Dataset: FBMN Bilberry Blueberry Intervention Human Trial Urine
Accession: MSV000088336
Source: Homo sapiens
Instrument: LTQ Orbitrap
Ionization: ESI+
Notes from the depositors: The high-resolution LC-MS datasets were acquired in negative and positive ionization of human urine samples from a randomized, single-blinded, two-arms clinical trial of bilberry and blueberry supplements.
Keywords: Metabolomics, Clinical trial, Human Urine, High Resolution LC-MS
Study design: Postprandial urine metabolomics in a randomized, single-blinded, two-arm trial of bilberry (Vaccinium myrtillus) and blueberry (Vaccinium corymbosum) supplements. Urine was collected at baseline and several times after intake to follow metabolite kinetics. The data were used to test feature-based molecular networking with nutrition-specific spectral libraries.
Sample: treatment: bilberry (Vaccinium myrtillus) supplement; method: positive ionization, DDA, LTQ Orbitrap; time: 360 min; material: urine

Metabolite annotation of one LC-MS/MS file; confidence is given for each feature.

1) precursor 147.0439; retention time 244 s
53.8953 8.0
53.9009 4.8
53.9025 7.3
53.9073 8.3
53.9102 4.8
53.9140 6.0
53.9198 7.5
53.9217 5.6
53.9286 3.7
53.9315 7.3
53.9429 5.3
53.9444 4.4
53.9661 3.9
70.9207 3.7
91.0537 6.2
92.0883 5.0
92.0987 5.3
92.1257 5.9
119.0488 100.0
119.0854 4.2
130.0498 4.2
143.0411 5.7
The ion is C9H7O2+.
Assigned peaks: 91.0537 C7H7+ loss of C2O2; 119.0488 C8H7O+ loss of CO

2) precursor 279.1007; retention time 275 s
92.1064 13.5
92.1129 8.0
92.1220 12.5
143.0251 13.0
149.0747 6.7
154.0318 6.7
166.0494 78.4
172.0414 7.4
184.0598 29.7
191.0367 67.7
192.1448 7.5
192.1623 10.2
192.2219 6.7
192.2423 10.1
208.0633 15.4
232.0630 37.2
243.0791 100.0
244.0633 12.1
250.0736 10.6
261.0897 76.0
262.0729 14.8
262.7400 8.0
Ion C10H19N2O5S+, likely [M+H]+ of C10H18N2O5S; structure open.
Assigned peaks: 149.0747 C5H13N2OS+ loss of C5H6O4; 154.0318 C7H8NOS+ loss of C3H11NO4; 166.0494 C8H8NO3+ loss of C2H11NO2S; 172.0414 C7H10NO2S+ loss of C3H9NO3; 184.0598 C8H10NO4+ loss of C2H9NOS; 191.0367 C7H11O4S+ loss of C3H8N2O; 208.0633 C7H14NO4S+ loss of C3H5NO; 232.0630 C9H14NO4S+ loss of CH5NO; 243.0791 C10H15N2O3S+ loss of 2 H2O; 244.0633 C10H14NO4S+ loss of H2O + NH3; 250.0736 C9H16NO5S+ loss of CH3N; 261.0897 C10H17N2O4S+ loss of H2O; 262.0729 C10H16NO5S+ loss of NH3

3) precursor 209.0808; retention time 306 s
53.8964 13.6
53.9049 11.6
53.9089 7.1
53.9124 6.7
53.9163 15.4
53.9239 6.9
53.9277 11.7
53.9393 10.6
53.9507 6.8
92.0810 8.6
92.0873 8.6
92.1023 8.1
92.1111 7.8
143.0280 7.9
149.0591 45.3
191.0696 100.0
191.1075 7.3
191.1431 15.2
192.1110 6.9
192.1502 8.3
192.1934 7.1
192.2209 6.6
The ion is C11H13O4+.
Assigned peaks: 149.0591 C9H9O2+ loss of C2H4O2; 191.0696 C11H11O3+ loss of H2O

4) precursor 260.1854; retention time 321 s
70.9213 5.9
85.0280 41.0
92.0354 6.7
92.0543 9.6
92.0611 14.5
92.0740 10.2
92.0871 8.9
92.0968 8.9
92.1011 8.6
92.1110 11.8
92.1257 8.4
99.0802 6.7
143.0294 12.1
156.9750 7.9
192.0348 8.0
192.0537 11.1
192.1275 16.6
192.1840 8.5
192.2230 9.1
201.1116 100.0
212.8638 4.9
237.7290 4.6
The ion is C13H26NO4+. Likely class: Fatty Acyls.
Assigned peaks: 85.0280 C4H5O2+ loss of C9H21NO2; 92.0611 C7H8+•; 99.0802 C6H11O+ loss of C7H15NO3; 201.1116 C10H17O4+ loss of C3H9N

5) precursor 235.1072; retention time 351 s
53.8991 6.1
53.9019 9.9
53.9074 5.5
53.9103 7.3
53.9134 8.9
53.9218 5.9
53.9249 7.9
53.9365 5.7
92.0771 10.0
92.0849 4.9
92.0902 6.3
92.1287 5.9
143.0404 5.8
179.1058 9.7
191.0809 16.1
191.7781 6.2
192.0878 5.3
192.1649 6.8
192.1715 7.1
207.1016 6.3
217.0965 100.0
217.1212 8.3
The ion is C12H15N2O3+.
Assigned peaks: 179.1058 C11H15O2+ loss of CN2O; 191.0809 C10H11N2O2+ loss of C2H4O; 217.0965 C12H13N2O2+ loss of H2O

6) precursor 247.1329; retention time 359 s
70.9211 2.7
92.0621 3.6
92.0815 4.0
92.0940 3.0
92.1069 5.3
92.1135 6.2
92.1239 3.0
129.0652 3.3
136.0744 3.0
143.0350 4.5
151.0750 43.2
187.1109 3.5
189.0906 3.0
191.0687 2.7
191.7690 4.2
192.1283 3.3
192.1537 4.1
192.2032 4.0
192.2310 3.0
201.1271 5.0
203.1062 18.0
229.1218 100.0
The ion is C15H19O3+.
Assigned peaks: 151.0750 C9H11O2+ loss of C6H8O; 201.1271 C14H17O+ loss of CH2O2; 203.1062 C13H15O2+ loss of C2H4O; 229.1218 C15H17O2+ loss of H2O
Structure candidates for C15H20O4 [M+H-H2O]+, most likely first: Gamma-CEHC, Cc1c(O)cc2c(c1C)OC(C)(CCC(=O)O)CC2 13%; something else 87%

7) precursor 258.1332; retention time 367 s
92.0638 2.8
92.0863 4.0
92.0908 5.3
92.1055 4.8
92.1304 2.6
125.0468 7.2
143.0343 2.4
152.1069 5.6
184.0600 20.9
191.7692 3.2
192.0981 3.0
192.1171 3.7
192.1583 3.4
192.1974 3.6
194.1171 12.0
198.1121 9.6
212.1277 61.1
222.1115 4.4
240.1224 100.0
Ion C12H20NO5+, likely [M+H]+ of C12H19NO5; structure open. Likely class: Carboxylic acids and derivatives.
Assigned peaks: 152.1069 C9H14NO+ loss of C3H6O4; 184.0600 C8H10NO4+ loss of C4H10O; 194.1171 C11H16NO2+ loss of CH2O2 + H2O; 198.1121 C10H16NO3+ loss of C2H4O2; 212.1277 C11H18NO3+ loss of CH2O2; 222.1115 C12H16NO3+ loss of 2 H2O; 240.1224 C12H18NO4+ loss of H2O

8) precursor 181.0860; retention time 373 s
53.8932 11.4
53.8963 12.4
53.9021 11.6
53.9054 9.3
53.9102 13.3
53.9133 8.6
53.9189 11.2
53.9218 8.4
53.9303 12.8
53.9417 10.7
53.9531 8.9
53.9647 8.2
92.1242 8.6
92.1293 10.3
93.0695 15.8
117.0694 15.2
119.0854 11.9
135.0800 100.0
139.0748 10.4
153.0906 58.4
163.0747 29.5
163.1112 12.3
The ion is C10H13O3+.
Assigned peaks: 93.0695 C7H9+ loss of C3H4O3; 117.0694 C9H9+ loss of CH2O2 + H2O; 119.0854 C9H11+ loss of CH2O3; 135.0800 C9H11O+ loss of CH2O2; 139.0748 C8H11O2+ loss of C2H2O; 153.0906 C9H13O2+ loss of CO; 163.0747 C10H11O2+ loss of H2O

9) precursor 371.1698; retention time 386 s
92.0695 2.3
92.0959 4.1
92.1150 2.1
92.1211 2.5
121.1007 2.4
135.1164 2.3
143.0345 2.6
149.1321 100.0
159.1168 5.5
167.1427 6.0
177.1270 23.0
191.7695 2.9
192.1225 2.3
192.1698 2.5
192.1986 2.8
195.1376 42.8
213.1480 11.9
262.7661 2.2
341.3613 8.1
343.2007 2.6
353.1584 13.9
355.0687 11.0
The ion is C18H27O8+.
Assigned peaks: 149.1321 C11H17+; 159.1168 C12H15+; 167.1427 C11H19O+; 177.1270 C12H17O+ loss of C6H10O7; 195.1376 C12H19O2+ loss of C6H8O6; 213.1480 C12H21O3+ loss of C6H6O5; 353.1584 C18H25O7+ loss of H2O

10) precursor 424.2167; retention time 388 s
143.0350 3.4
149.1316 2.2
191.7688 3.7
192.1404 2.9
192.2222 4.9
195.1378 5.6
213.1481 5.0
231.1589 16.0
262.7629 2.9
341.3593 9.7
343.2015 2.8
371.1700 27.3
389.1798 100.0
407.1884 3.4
Ion C18H34NO10+, likely [M+NH4]+ of C18H30O10; structure open.
Assigned peaks: 195.1378 C12H19O2+; 213.1481 C12H21O3+; 231.1589 C12H23O4+ loss of C6H11NO6; 371.1700 C18H27O8+ loss of 2 H2O + NH3; 389.1798 C18H29O9+ loss of H2O + NH3

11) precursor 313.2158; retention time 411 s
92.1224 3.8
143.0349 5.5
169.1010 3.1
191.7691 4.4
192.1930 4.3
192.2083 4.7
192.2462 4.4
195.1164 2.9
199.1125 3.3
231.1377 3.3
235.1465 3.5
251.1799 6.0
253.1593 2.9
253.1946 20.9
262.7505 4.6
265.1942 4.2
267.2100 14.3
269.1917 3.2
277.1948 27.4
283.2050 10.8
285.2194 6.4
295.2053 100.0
The ion is C21H29O2+.
Assigned peaks: 253.1946 C19H25+ loss of C2H4O2; 265.1942 C20H25+ loss of CH4O2; 267.2100 C20H27+ loss of CH2O2; 277.1948 C21H25+ loss of 2 H2O; 283.2050 C20H27O+ loss of CH2O; 295.2053 C21H27O+ loss of H2O

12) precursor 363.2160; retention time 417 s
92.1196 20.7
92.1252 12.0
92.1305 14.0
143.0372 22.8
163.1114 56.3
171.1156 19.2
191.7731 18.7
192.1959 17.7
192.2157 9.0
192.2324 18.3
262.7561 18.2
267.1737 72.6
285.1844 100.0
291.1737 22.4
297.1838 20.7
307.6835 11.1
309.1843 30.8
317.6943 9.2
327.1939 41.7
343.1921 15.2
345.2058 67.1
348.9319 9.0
Ion C21H31O5+, likely [M+H]+ of C21H30O5; structure open. Likely class: Steroids and steroid derivatives.
Assigned peaks: 163.1114 C11H15O+; 171.1156 C13H15+ loss of C8H16O5; 267.1737 C19H23O+ loss of C2H8O4; 285.1844 C19H25O2+ loss of C2H6O3; 291.1737 C21H23O+ loss of H8O4; 297.1838 C20H25O2+ loss of CH6O3; 309.1843 C21H25O2+ loss of 3 H2O; 327.1939 C21H27O3+ loss of 2 H2O; 345.2058 C21H29O4+ loss of H2O
Structure candidates for C21H30O5 [M+H]+, most likely first: CC12CCC(=O)C=C1CCC1C2C(=O)CC2(C)C1CCC2(O)C(O)CO 18%; CC12CCC(=O)C=C1CCC1C2C(O)CC23COC(O)(CO)C2CCC13 8%; CC12CCC(=O)C=C1CCC1C2C(O)CC2(C)C1CCC21OC1(O)CO 6%; CC12CCC(=O)C=C1CCC1C2C(=O)CC2(C)C(C(O)CO)CCC12O 5%; something else 63%
